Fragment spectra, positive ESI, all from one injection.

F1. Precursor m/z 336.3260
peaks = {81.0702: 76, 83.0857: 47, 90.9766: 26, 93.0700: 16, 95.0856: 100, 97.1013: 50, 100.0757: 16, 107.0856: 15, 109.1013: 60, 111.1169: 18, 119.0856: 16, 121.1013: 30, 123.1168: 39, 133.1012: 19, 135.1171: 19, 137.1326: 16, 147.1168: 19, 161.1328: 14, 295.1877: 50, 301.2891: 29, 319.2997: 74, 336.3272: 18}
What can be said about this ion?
C22H42NO+; most likely C22H41NO as [M+H]+. No structure assigned. Estimated probability 0.94. Observed at 733 s.
Peak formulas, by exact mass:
- 336.3272 precursor
- 319.2997 C22H39O+ loss of NH3
- 301.2891 C22H37+ loss of H2O + NH3
- 161.1328 C12H17+ loss of C10H25NO
- 147.1168 C11H15+ loss of C11H27NO
- 137.1326 C10H17+ loss of C12H25NO
- 135.1171 C10H15+
- 133.1012 C10H13+
- 123.1168 C9H15+
- 121.1013 C9H13+
- 119.0856 C9H11+
- 111.1169 C8H15+
- 109.1013 C8H13+
- 107.0856 C8H11+
- 100.0757 C5H10NO+
- 97.1013 C7H13+
- 95.0856 C7H11+
- 93.0700 C7H9+
- 83.0857 C6H11+
- 81.0702 C6H9+

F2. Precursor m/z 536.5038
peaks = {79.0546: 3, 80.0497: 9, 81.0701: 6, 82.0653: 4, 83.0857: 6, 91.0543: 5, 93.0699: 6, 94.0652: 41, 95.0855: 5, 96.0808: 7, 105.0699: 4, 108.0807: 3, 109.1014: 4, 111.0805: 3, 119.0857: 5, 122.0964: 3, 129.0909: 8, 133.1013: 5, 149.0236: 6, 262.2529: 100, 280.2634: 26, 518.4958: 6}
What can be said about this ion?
C34H66NO3+; most likely C34H65NO3 as [M+H]+. No structure assigned. Estimated probability 0.99. Observed at 738 s.
Peak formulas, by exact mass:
- 280.2634 C18H34NO+
- 262.2529 C18H32N+
- 133.1013 C10H13+
- 129.0909 C7H13O2+
- 119.0857 C9H11+
- 105.0699 C8H9+
- 96.0808 C6H10N+
- 95.0855 C7H11+
- 94.0652 C6H8N+
- 93.0699 C7H9+
- 91.0543 C7H7+
- 83.0857 C6H11+
- 82.0653 C5H8N+
- 81.0701 C6H9+
- 80.0497 C5H6N+

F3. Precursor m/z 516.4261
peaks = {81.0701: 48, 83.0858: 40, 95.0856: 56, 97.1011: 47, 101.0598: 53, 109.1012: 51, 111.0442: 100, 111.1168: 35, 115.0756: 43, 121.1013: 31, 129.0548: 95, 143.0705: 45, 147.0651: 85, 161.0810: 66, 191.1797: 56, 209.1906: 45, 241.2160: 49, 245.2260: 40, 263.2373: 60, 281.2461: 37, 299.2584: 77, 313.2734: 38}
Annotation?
Ion formula C29H58NO6+; adduct and structure open. Likely class: Fatty Acyls. Estimated probability 0.98. Observed at 744 s.
Peak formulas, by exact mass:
- 313.2734 C19H37O3+
- 299.2584 C18H35O3+
- 263.2373 C18H31O+
- 245.2260 C18H29+
- 241.2160 C15H29O2+
- 209.1906 C14H25O+
- 191.1797 C14H23+
- 161.0810 C7H13O4+
- 147.0651 C6H11O4+
- 143.0705 C7H11O3+
- 129.0548 C6H9O3+
- 121.1013 C9H13+
- 115.0756 C6H11O2+
- 111.1168 C8H15+
- 111.0442 C6H7O2+
- 109.1012 C8H13+
- 101.0598 C5H9O2+
- 97.1011 C7H13+
- 95.0856 C7H11+
- 83.0858 C6H11+
- 81.0701 C6H9+

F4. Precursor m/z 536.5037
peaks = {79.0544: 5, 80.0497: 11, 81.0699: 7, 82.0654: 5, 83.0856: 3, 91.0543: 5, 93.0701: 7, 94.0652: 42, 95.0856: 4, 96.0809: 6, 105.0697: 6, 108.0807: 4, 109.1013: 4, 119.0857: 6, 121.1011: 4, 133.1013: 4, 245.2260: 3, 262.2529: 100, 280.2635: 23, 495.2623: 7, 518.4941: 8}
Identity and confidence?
C34H66NO3+; most likely C34H65NO3 as [M+H]+. No structure assigned. Estimated probability 0.99. Observed at 764 s.
Peak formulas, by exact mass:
- 518.4941 C34H64NO2+ loss of H2O
- 280.2635 C18H34NO+
- 262.2529 C18H32N+
- 133.1013 C10H13+
- 119.0857 C9H11+
- 108.0807 C7H10N+
- 105.0697 C8H9+
- 96.0809 C6H10N+
- 95.0856 C7H11+
- 94.0652 C6H8N+
- 93.0701 C7H9+
- 91.0543 C7H7+
- 82.0654 C5H8N+
- 81.0699 C6H9+
- 80.0497 C5H6N+
- 79.0544 C6H7+

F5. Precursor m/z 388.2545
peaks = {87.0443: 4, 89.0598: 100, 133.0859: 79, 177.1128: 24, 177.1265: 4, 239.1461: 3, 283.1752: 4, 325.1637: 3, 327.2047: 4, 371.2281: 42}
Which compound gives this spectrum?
Best structure, with high confidence: Octaethylene glycol, OCCOCCOCCOCCOCCOCCOCCOCCO (C16H34O9, [M+NH4]+). Likely class: Organooxygen compounds. Estimated probability 0.92. Observed at 818 s.
Peak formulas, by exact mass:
- 371.2281 C16H35O9+ loss of NH3
- 177.1128 C8H17O4+
- 133.0859 C6H13O3+
- 89.0598 C4H9O2+
Possible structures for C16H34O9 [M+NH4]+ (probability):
- Octaethylene glycol, OCCOCCOCCOCCOCCOCCOCCOCCO (0.92)
- not listed (0.08)

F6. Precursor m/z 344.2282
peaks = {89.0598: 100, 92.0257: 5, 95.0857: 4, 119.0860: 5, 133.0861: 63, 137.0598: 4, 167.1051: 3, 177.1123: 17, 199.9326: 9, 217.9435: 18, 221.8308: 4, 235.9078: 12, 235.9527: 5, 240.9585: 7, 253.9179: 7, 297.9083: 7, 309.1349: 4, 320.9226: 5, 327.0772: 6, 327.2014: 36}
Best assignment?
Best structure, with high confidence: heptaethylene glycol, OCCOCCOCCOCCOCCOCCOCCO (C14H30O8, [M+NH4]+). Likely class: Organooxygen compounds. Estimated probability 0.91. Observed at 821 s.
Peak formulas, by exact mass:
- 327.2014 C14H31O8+ loss of NH3
- 177.1123 C8H17O4+ loss of C6H17NO4
- 133.0861 C6H13O3+
- 119.0860 C9H11+
- 89.0598 C4H9O2+
Possible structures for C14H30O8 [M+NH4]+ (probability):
- heptaethylene glycol, OCCOCCOCCOCCOCCOCCOCCO (0.91)
- not listed (0.09)

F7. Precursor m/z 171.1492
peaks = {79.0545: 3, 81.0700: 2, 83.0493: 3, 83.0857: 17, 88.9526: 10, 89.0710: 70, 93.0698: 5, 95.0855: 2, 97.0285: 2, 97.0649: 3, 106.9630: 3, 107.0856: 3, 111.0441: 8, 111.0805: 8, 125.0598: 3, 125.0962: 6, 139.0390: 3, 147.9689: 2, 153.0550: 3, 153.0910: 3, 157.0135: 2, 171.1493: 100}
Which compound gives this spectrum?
C9H19N2O+; most likely C9H18N2O as [M+H]+. No structure assigned. Estimated probability 0.96. Observed at 832 s.
Peak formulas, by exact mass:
- 171.1493 precursor
- 125.0962 C8H13O+ loss of CH6N2
- 111.0805 C7H11O+ loss of C2H8N2
- 107.0856 C8H11+ loss of CH8N2O
- 97.0649 C6H9O+ loss of C3H10N2
- 93.0698 C7H9+ loss of C2H10N2O
- 89.0710 C3H9N2O+ loss of C6H10
- 83.0857 C6H11+ loss of C3H8N2O

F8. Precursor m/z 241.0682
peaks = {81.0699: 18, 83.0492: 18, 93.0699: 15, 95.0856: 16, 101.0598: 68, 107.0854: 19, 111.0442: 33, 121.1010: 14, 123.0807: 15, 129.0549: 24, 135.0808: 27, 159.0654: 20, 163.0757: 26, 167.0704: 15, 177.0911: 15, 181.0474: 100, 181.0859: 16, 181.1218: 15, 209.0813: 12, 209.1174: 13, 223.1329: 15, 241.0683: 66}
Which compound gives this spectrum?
C9H14NaO6+; most likely C9H14O6 as [M+Na]+. No structure assigned. Estimated probability 0.96. Observed at 851 s.
Peak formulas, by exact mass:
- 241.0683 precursor
- 181.0474 C7H10NaO4+ loss of C2H4O2
- 167.0704 C9H11O3+ loss of H3NaO3
- 159.0654 C7H11O4+ loss of C2H3NaO2
- 129.0549 C6H9O3+ loss of C3H5NaO3
- 123.0807 C8H11O+ loss of CH3NaO5
- 111.0442 C6H7O2+ loss of C3H7NaO4
- 101.0598 C5H9O2+ loss of C4H5NaO4
- 95.0856 C7H11+ loss of C2H3NaO6
- 93.0699 C7H9+ loss of C2H5NaO6
- 83.0492 C5H7O+ loss of C4H7NaO5
- 81.0699 C6H9+ loss of C3H5NaO6

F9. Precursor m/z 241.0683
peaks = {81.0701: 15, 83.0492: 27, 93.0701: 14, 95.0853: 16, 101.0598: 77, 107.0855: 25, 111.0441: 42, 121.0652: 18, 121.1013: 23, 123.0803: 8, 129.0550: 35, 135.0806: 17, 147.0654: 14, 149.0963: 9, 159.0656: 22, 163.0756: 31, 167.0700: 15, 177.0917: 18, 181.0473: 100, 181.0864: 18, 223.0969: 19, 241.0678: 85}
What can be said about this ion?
C9H14NaO6+; most likely C9H14O6 as [M+Na]+. No structure assigned. Estimated probability 0.96. Observed at 872 s.
Peak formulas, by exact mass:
- 241.0678 precursor
- 181.0473 C7H10NaO4+ loss of C2H4O2
- 167.0700 C9H11O3+ loss of H3NaO3
- 159.0656 C7H11O4+ loss of C2H3NaO2
- 147.0654 C6H11O4+ loss of C3H3NaO2
- 129.0550 C6H9O3+ loss of C3H5NaO3
- 123.0803 C8H11O+ loss of CH3NaO5
- 121.0652 C8H9O+ loss of CH5NaO5
- 111.0441 C6H7O2+ loss of C3H7NaO4
- 101.0598 C5H9O2+ loss of C4H5NaO4
- 95.0853 C7H11+ loss of C2H3NaO6
- 93.0701 C7H9+ loss of C2H5NaO6
- 83.0492 C5H7O+ loss of C4H7NaO5
- 81.0701 C6H9+ loss of C3H5NaO6

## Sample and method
Source given for the study: environmental samples
Instrument: Q Exactive
Run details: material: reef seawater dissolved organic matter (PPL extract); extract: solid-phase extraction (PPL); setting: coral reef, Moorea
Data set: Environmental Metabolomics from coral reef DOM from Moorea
